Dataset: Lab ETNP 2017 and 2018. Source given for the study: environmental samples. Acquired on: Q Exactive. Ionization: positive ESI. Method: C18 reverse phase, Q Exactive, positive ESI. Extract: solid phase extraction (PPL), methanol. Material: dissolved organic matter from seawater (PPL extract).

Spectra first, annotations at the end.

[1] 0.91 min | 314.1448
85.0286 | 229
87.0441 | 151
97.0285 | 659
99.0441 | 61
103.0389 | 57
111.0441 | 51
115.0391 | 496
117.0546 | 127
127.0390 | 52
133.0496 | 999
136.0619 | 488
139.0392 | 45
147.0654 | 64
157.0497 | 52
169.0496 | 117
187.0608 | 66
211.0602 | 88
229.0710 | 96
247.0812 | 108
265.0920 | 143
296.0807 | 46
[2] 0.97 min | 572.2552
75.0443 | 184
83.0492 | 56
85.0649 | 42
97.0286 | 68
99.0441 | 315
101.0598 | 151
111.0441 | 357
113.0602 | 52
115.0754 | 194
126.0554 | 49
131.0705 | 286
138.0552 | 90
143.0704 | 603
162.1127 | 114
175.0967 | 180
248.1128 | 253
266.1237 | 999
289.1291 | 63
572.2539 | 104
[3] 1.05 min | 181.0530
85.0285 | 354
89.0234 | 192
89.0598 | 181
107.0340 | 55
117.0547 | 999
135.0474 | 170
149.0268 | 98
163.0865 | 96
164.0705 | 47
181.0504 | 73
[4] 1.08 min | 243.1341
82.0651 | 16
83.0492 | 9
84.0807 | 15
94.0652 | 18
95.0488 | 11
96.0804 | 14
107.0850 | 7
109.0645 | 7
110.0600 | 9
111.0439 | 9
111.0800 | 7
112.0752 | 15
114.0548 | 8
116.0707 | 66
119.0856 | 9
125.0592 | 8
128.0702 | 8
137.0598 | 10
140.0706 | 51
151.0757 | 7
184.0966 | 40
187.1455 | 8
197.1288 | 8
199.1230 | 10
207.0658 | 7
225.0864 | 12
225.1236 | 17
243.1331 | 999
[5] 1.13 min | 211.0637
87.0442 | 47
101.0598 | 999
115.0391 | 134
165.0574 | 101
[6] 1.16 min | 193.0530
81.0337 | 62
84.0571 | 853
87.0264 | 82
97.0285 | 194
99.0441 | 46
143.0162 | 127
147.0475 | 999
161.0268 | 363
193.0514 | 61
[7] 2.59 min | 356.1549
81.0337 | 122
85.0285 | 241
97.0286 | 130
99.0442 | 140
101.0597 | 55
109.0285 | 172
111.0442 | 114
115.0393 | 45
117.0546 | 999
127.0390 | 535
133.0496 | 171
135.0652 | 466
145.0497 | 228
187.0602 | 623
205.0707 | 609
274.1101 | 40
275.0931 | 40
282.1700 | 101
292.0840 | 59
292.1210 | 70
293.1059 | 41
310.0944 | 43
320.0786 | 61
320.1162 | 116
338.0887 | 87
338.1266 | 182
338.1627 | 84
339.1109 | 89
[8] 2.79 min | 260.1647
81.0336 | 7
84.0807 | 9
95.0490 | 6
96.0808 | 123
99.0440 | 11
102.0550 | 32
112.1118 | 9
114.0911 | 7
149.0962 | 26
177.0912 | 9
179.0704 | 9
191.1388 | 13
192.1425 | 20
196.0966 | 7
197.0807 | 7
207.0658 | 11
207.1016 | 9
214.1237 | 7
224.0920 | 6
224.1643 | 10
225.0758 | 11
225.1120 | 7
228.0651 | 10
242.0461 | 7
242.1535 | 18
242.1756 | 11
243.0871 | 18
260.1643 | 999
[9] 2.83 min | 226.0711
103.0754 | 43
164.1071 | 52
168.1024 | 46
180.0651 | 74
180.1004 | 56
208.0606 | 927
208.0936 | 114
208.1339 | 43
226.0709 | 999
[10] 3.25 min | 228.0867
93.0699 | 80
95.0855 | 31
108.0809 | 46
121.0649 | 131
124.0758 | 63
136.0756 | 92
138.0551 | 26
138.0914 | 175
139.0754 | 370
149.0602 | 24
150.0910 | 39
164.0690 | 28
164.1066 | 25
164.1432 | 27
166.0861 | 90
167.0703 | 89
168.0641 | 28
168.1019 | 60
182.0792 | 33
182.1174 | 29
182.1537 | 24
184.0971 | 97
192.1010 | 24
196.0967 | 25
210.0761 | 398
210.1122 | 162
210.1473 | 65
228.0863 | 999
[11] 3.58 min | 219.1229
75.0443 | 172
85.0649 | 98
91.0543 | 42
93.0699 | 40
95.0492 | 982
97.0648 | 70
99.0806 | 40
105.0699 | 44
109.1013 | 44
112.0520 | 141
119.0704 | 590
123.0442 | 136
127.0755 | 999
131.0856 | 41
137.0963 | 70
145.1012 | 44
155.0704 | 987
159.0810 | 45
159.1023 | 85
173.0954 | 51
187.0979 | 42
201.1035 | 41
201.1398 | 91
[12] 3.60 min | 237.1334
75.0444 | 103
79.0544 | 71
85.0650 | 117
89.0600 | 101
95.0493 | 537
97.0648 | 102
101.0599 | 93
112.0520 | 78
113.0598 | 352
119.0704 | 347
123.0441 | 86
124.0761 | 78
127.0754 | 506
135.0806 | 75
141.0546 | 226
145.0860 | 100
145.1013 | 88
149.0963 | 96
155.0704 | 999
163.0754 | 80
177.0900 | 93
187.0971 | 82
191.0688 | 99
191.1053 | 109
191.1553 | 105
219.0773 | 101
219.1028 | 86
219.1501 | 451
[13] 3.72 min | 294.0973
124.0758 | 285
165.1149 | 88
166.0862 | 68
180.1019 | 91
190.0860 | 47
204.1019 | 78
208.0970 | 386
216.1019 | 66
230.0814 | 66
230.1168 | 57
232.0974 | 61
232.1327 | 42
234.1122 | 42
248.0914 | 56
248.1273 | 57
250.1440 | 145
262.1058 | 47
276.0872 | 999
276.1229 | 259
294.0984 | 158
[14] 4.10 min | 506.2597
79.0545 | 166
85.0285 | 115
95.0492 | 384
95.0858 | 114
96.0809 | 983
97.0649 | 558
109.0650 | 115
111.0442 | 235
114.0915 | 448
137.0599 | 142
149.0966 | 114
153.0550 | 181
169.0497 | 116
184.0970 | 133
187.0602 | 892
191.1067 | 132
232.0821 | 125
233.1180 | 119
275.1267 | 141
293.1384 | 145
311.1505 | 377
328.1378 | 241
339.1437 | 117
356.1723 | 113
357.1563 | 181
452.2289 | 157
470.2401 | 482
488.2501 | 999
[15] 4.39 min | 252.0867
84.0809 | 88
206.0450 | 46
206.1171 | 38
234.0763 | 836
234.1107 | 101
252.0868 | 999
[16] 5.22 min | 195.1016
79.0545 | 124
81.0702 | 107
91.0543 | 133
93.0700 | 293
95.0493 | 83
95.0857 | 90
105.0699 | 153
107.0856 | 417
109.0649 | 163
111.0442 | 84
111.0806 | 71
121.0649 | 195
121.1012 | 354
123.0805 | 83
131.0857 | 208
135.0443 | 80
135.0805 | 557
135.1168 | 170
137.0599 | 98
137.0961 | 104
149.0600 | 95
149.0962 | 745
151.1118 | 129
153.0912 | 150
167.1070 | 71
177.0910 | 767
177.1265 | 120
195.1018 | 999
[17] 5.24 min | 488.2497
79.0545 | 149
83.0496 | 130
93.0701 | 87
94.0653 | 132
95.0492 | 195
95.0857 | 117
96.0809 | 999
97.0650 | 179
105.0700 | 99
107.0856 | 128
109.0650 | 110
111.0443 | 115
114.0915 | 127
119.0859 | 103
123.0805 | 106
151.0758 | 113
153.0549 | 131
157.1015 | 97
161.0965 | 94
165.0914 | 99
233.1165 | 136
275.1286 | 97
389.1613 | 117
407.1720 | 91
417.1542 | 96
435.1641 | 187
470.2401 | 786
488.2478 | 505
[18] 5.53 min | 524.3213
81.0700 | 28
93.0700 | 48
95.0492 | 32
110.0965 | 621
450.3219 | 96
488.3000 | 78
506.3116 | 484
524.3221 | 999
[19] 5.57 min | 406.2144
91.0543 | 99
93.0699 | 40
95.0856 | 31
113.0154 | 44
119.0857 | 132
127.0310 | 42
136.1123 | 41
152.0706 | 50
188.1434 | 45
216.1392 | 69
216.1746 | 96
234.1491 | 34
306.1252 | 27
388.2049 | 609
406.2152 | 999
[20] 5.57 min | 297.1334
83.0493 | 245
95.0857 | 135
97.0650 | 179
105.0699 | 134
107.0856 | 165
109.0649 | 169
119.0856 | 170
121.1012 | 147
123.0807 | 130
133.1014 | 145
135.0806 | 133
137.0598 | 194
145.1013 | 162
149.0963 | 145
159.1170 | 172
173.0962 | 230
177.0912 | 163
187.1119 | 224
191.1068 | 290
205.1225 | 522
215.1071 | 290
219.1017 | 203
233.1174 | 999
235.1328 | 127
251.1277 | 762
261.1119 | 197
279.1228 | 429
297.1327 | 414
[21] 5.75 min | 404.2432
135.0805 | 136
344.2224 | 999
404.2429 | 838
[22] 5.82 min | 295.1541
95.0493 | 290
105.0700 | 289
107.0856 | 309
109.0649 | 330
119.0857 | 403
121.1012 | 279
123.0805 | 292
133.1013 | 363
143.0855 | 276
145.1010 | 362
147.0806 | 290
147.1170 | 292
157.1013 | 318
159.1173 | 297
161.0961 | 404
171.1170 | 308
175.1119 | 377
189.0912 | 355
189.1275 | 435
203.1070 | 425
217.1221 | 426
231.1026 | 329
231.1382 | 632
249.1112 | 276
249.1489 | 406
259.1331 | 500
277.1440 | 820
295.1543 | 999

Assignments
1 (314.1448): Likely formula C11H20O9 ([M+NH4]+, ion C11H24NO9+). Likely class: Organooxygen compounds.
Annotated peaks: 265.0920 C10H17O8+ (loss of CH7NO) | 247.0812 C10H15O7+ (loss of CH9NO2) | 229.0710 C10H13O6+ (loss of CH11NO3) | 211.0602 C10H11O5+ | 187.0608 C8H11O5+ | 169.0496 C8H9O4+ | 157.0497 C7H9O4+ | 147.0654 C6H11O4+ | 139.0392 C7H7O3+ | 133.0496 C5H9O4+ | 127.0390 C6H7O3+ | 117.0546 C5H9O3+ | 115.0391 C5H7O3+ | 111.0441 C6H7O2+ | 103.0389 C4H7O3+ | 99.0441 C5H7O2+ | 97.0285 C5H5O2+ | 87.0441 C4H7O2+ | 85.0286 C4H5O2+
2 (572.2552): Ion formula probably C23H42NO15+.
Annotated peaks: 572.2539 C23H42NO15+ (precursor) | 289.1291 C13H21O7+ | 266.1237 C10H20NO7+ | 248.1128 C10H18NO6+ | 175.0967 C8H15O4+ | 162.1127 C7H16NO3+ | 143.0704 C7H11O3+ | 138.0552 C7H8NO2+ | 131.0705 C6H11O3+ | 126.0554 C6H8NO2+ | 115.0754 C6H11O2+ | 113.0602 C6H9O2+ | 111.0441 C6H7O2+ | 101.0598 C5H9O2+ | 99.0441 C5H7O2+ | 97.0286 C5H5O2+ | 85.0649 C5H9O+ | 83.0492 C5H7O+ | 75.0443 C3H7O2+
3 (181.0530): Ion formula C6H13O4S+; adduct and structure open.
Annotated peaks: 149.0268 C5H9O3S+ (loss of CH4O) | 135.0474 C5H11O2S+ (loss of CH2O2) | 117.0547 C5H9O3+ (loss of CH4OS) | 107.0340 C3H7O4+ (loss of C3H6S) | 89.0598 C4H9O2+ (loss of C2H4O2S) | 89.0234 C3H5O3+ (loss of C3H8OS) | 85.0285 C4H5O2+ (loss of C2H8O2S)
4 (243.1341): Ion formula C11H19N2O4+; adduct and structure open.
Annotated peaks: 243.1331 C11H19N2O4+ (precursor) | 225.1236 C11H17N2O3+ (loss of H2O) | 197.1288 C10H17N2O2+ (loss of CH2O2) | 184.0966 C9H14NO3+ (loss of C2H5NO) | 151.0757 C9H11O2+ (loss of C2H8N2O2) | 140.0706 C7H10NO2+ | 137.0598 C8H9O2+ | 128.0702 C6H10NO2+ | 125.0592 C7H9O2+ | 119.0856 C9H11+ | 116.0707 C5H10NO2+ | 114.0548 C5H8NO2+ | 112.0752 C6H10NO+ | 111.0800 C7H11O+ | 111.0439 C6H7O2+ | 110.0600 C6H8NO+ | 109.0645 C7H9O+ | 107.0850 C8H11+ | 96.0804 C6H10N+ | 95.0488 C6H7O+ | 94.0652 C6H8N+ | 84.0807 C5H10N+ | 83.0492 C5H7O+ | 82.0651 C5H8N+
5 (211.0637): Ion formula C7H15O5S+; adduct and structure open. This ion alone may not settle the call.
Annotated peaks: 165.0574 C6H13O3S+ (loss of CH2O2) | 115.0391 C5H7O3+ (loss of C2H8O2S) | 101.0598 C5H9O2+ | 87.0442 C4H7O2+
6 (193.0530): Likely formula C7H12O4S ([M+H]+, ion C7H13O4S+).
Annotated peaks: 193.0514 C7H13O4S+ (precursor) | 161.0268 C6H9O3S+ (loss of CH4O) | 147.0475 C6H11O2S+ (loss of CH2O2) | 143.0162 C6H7O2S+ (loss of CH6O2) | 99.0441 C5H7O2+ (loss of C2H6O2S) | 97.0285 C5H5O2+ (loss of C2H8O2S) | 87.0264 C4H7S+ | 81.0337 C5H5O+
7 (356.1549): Likely formula C13H22O10 ([M+NH4]+, ion C13H26NO10+). Likely class: Glycerolipids.
Annotated peaks: 205.0707 C8H13O6+ | 187.0602 C8H11O5+ | 145.0497 C6H9O4+ | 133.0496 C5H9O4+ | 127.0390 C6H7O3+ | 117.0546 C5H9O3+ | 115.0393 C5H7O3+ | 111.0442 C6H7O2+ | 109.0285 C6H5O2+ | 101.0597 C5H9O2+ | 99.0442 C5H7O2+ | 97.0286 C5H5O2+ | 85.0285 C4H5O2+ | 81.0337 C5H5O+
8 (260.1647): Ion formula C16H22NO2+; adduct and structure open.
Annotated peaks: 260.1643 C16H22NO2+ (precursor) | 242.1535 C16H20NO+ (loss of H2O) | 214.1237 C14H16NO+ (loss of C2H6O) | 177.0912 C11H13O2+ (loss of C5H9N) | 149.0962 C10H13O+ | 114.0911 C6H12NO+ | 112.1118 C7H14N+ | 102.0550 C4H8NO2+ | 99.0440 C5H7O2+ | 96.0808 C6H10N+ | 95.0490 C6H7O+ | 84.0807 C5H10N+ | 81.0336 C5H5O+
9 (226.0711): Likely formula C10H11NO5 ([M+H]+, ion C10H12NO5+).
Annotated peaks: 226.0709 C10H12NO5+ (precursor) | 208.0606 C10H10NO4+ (loss of H2O) | 180.0651 C9H10NO3+ (loss of CH2O2)
10 (228.0867): Likely formula C10H13NO5 ([M+H]+, ion C10H14NO5+).
Annotated peaks: 228.0863 C10H14NO5+ (precursor) | 210.0761 C10H12NO4+ (loss of H2O) | 184.0971 C9H14NO3+ (loss of CO2) | 167.0703 C9H11O3+ (loss of CH3NO2) | 166.0861 C9H12NO2+ (loss of CH2O3) | 150.0910 C9H12NO+ (loss of CH2O4) | 149.0602 C9H9O2+ (loss of CH5NO3) | 139.0754 C8H11O2+ (loss of C2H3NO3) | 138.0914 C8H12NO+ (loss of C2H2O4) | 138.0551 C7H8NO2+ (loss of C3H6O3) | 136.0756 C8H10NO+ (loss of C2H4O4) | 124.0758 C7H10NO+ | 121.0649 C8H9O+ | 108.0809 C7H10N+ | 95.0855 C7H11+ | 93.0699 C7H9+
11 (219.1229): Likely formula C10H18O5 ([M+H]+, ion C10H19O5+).
Annotated peaks: 159.1023 C8H15O3+ (loss of C2H4O2) | 155.0704 C8H11O3+ (loss of C2H8O2) | 137.0963 C9H13O+ (loss of CH6O4) | 127.0755 C7H11O2+ (loss of C3H8O3) | 123.0442 C7H7O2+ (loss of C3H12O3) | 119.0704 C5H11O3+ | 109.1013 C8H13+ | 105.0699 C8H9+ | 99.0806 C6H11O+ | 97.0648 C6H9O+ | 95.0492 C6H7O+ | 93.0699 C7H9+ | 91.0543 C7H7+ | 85.0649 C5H9O+ | 75.0443 C3H7O2+
12 (237.1334): Likely formula C10H20O6 ([M+H]+, ion C10H21O6+).
Annotated peaks: 187.0971 C9H15O4+ (loss of CH6O2) | 155.0704 C8H11O3+ (loss of C2H10O3) | 141.0546 C7H9O3+ (loss of C3H12O3) | 127.0754 C7H11O2+ | 123.0441 C7H7O2+ | 119.0704 C5H11O3+ | 113.0598 C6H9O2+ | 101.0599 C5H9O2+ | 97.0648 C6H9O+ | 95.0493 C6H7O+ | 89.0600 C4H9O2+ | 85.0650 C5H9O+ | 79.0544 C6H7+ | 75.0444 C3H7O2+
13 (294.0973): Likely formula C14H15NO6 ([M+H]+, ion C14H16NO6+).
Annotated peaks: 294.0984 C14H16NO6+ (precursor) | 276.0872 C14H14NO5+ (loss of H2O) | 248.0914 C13H14NO4+ (loss of CH2O2) | 232.0974 C13H14NO3+ (loss of CH2O3) | 230.0814 C13H12NO3+ (loss of CH2O2 + H2O) | 216.1019 C13H14NO2+ (loss of CH2O4) | 208.0970 C11H14NO3+ (loss of C3H2O3) | 204.1019 C12H14NO2+ (loss of C2H2O4) | 190.0860 C11H12NO2+ | 180.1019 C10H14NO2+ | 166.0862 C9H12NO2+ | 124.0758 C7H10NO+
14 (506.2597): Likely formula C23H39NO11 ([M+H]+, ion C23H40NO11+).
Annotated peaks: 488.2501 C23H38NO10+ (loss of H2O) | 470.2401 C23H36NO9+ (loss of 2 H2O) | 452.2289 C23H34NO8+ (loss of 3 H2O) | 357.1563 C20H23NO5+• | 233.1180 C14H17O3+ | 232.0821 C9H14NO6+ | 191.1067 C12H15O2+ | 187.0602 C8H11O5+ | 184.0970 C9H14NO3+ | 169.0497 C8H9O4+ | 153.0550 C8H9O3+ | 149.0966 C10H13O+ | 137.0599 C8H9O2+ | 114.0915 C6H12NO+ | 111.0442 C6H7O2+ | 109.0650 C7H9O+ | 97.0649 C6H9O+ | 96.0809 C6H10N+ | 95.0858 C7H11+ | 95.0492 C6H7O+ | 85.0285 C4H5O2+ | 79.0545 C6H7+
15 (252.0867): Ion formula C12H14NO5+; adduct and structure open.
Annotated peaks: 252.0868 C12H14NO5+ (precursor) | 234.0763 C12H12NO4+ (loss of H2O) | 206.0450 C10H8NO4+ (loss of C2H6O) | 84.0809 C5H10N+
16 (195.1016): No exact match. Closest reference: Terrecyclic Acid, C=C1C(=O)CC2C3CCC(C(=O)O)C12CC3(C)C ([M+H]+ 249.1485), shifted by -54.0470 (-C4H6). That gives C11H14O3 ([M+H]+). Treat the relationship as a lead only.
Annotated peaks: 195.1018 C11H15O3+ (precursor) | 177.0910 C11H13O2+ (loss of H2O) | 167.1070 C10H15O2+ (loss of CO) | 153.0912 C9H13O2+ (loss of C2H2O) | 149.0962 C10H13O+ (loss of CH2O2) | 131.0857 C10H11+ (loss of CH2O2 + H2O) | 123.0805 C8H11O+ (loss of C3H4O2) | 121.0649 C8H9O+ (loss of C3H6O2) | 111.0442 C6H7O2+ (loss of C5H8O) | 109.0649 C7H9O+ (loss of C4H6O2) | 107.0856 C8H11+ (loss of C3H4O3) | 105.0699 C8H9+ (loss of C3H6O3) | 95.0857 C7H11+ | 93.0700 C7H9+ | 91.0543 C7H7+ | 81.0702 C6H9+ | 79.0545 C6H7+
17 (488.2497): Ion formula C23H38NO10+; adduct and structure open.
Annotated peaks: 488.2478 C23H38NO10+ (precursor) | 470.2401 C23H36NO9+ (loss of H2O) | 233.1165 C14H17O3+ | 165.0914 C10H13O2+ | 161.0965 C11H13O+ | 157.1015 C12H13+ | 153.0549 C8H9O3+ | 151.0758 C9H11O2+ | 123.0805 C8H11O+ | 119.0859 C9H11+ | 114.0915 C6H12NO+ | 111.0443 C6H7O2+ | 109.0650 C7H9O+ | 107.0856 C8H11+ | 105.0700 C8H9+ | 97.0650 C6H9O+ | 96.0809 C6H10N+ | 95.0857 C7H11+ | 95.0492 C6H7O+ | 94.0653 C6H8N+ | 93.0701 C7H9+ | 83.0496 C5H7O+ | 79.0545 C6H7+
18 (524.3213): Ion formula C28H46NO8+; adduct and structure open.
Annotated peaks: 524.3221 C28H46NO8+ (precursor) | 506.3116 C28H44NO7+ (loss of H2O) | 488.3000 C28H42NO6+ (loss of 2 H2O) | 450.3219 C26H44NO5+ (loss of C2H2O3) | 110.0965 C7H12N+ | 95.0492 C6H7O+ | 93.0700 C7H9+ | 81.0700 C6H9+
19 (406.2144): Likely formula C23H32ClNO3 ([M+H]+, ion C23H33ClNO3+).
Candidates for C23H32ClNO3 [M+H]+, with the chance of each: halichlorine, CC1C=CC(O)C=C(Cl)CCOC(=O)C2=CCC3CCCC4(CCCC14)N3C2: 0.19 | other: 0.81
Annotated peaks: 406.2152 C23H33ClNO3+ (precursor) | 388.2049 C23H31ClNO2+ (loss of H2O) | 306.1252 C17H21ClNO2+ | 234.1491 C14H20NO2+ | 216.1746 C15H22N+ | 216.1392 C14H18NO+ | 188.1434 C13H18N+ | 152.0706 C8H10NO2+ | 136.1123 C9H14N+ | 127.0310 C7H8Cl+ | 119.0857 C9H11+ | 113.0154 C6H6Cl+ | 95.0856 C7H11+ | 93.0699 C7H9+ | 91.0543 C7H7+
20 (297.1334): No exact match. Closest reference: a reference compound, CC1C(=O)OC2C1CCC1(C)C(=O)C(=O)C(O)C(C)C21 ([M+H]+ 281.1384), shifted by +15.9949 (+O). Formula C15H20O6, [M+H]+. The scaffold is a hypothesis.
Annotated peaks: 297.1327 C15H21O6+ (precursor) | 279.1228 C15H19O5+ (loss of H2O) | 261.1119 C15H17O4+ (loss of 2 H2O) | 251.1277 C14H19O4+ (loss of CH2O2) | 235.1328 C14H19O3+ (loss of CH2O3) | 233.1174 C14H17O3+ (loss of CH2O2 + H2O) | 215.1071 C14H15O2+ (loss of CH6O4) | 205.1225 C13H17O2+ (loss of C2H4O4) | 191.1068 C12H15O2+ | 187.1119 C13H15O+ | 177.0912 C11H13O2+ | 173.0962 C12H13O+ | 149.0963 C10H13O+ | 123.0807 C8H11O+ | 119.0856 C9H11+ | 109.0649 C7H9O+ | 107.0856 C8H11+ | 105.0699 C8H9+ | 97.0650 C6H9O+ | 83.0493 C5H7O+
21 (404.2432): Likely formula C23H33NO5 ([M+H]+, ion C23H34NO5+).
Annotated peaks: 404.2429 C23H34NO5+ (precursor) | 344.2224 C21H30NO3+ (loss of C2H4O2)
22 (295.1541): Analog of parthenolide (C=C1C(=O)OC2C1CCC(C)=CCCC1(C)OC21); mass difference +46.0055, +CH2O2. That gives C16H22O5 ([M+H]+). The scaffold is a hypothesis.
Annotated peaks: 295.1543 C16H23O5+ (precursor) | 277.1440 C16H21O4+ (loss of H2O) | 259.1331 C16H19O3+ (loss of 2 H2O) | 249.1489 C15H21O3+ (loss of CH2O2) | 231.1382 C15H19O2+ (loss of CH2O2 + H2O) | 217.1221 C14H17O2+ (loss of C2H6O3) | 203.1070 C13H15O2+ (loss of C3H8O3) | 189.1275 C13H17O+ | 189.0912 C12H13O2+ | 175.1119 C12H15O+ | 171.1170 C13H15+ | 161.0961 C11H13O+ | 157.1013 C12H13+ | 147.1170 C11H15+ | 147.0806 C10H11O+ | 143.0855 C11H11+ | 123.0805 C8H11O+ | 119.0857 C9H11+ | 109.0649 C7H9O+ | 107.0856 C8H11+ | 105.0700 C8H9+
